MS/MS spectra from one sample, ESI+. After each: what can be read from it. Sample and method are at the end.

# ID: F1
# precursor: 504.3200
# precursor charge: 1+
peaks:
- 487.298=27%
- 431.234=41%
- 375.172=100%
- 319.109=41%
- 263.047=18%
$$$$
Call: Unassigned. Observed at 5.7 min.

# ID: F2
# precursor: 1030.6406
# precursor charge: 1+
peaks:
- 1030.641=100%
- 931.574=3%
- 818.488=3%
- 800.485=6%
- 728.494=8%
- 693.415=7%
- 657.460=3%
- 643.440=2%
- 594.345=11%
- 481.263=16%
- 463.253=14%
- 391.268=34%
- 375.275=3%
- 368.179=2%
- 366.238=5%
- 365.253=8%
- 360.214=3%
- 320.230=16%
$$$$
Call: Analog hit: Surfactin B | CC(C)CCCCCCCCC1CC(=O)NC(CCC(=O)O)C(=O)NC(CC(C)C)C(=O)NC(CC(C)C)C(=O)NC(C(C)C)C(=O)NC(CC(=O)O)C(=O)NC(CC(C)C)C(=O)NC(CC(C)C)C(=O)O1 | [M+Na]+ | delta -14.0157 | -CH2. Ion C51H89N7NaO13+, neutral C51H89N7O13. Probably one CH2 fewer (demethylated form or lower homolog); the site is not known. Observed at 5.7 min.

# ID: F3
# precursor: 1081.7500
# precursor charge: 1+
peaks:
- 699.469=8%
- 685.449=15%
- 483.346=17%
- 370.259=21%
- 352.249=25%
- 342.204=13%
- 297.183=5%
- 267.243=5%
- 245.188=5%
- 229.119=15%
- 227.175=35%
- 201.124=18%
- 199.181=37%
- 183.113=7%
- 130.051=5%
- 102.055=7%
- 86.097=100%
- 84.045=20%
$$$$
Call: Composition C55H101N8O13+; not identified further. This ion alone may not settle the call. Confidence 0.93. Observed at 5.8 min.
Fragment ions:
- 342.204 C17H24N7O+
- 297.183 C16H21N6+
- 267.243 C16H31N2O+
- 227.175 C12H23N2O2+
- 201.124 C9H17N2O3+
- 199.181 C11H23N2O+
- 183.113 C9H15N2O2+
- 130.051 C5H8NO3+
- 102.055 C4H8NO2+
- 86.097 C5H12N+
- 84.045 C4H6NO+

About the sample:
Organism: Bacillus subtilis
Instrument: Q Exactive
This injection: time: 96 h; genotype: wild type; medium: LB agar
Study: Pseud Bac timecourse 2
Repository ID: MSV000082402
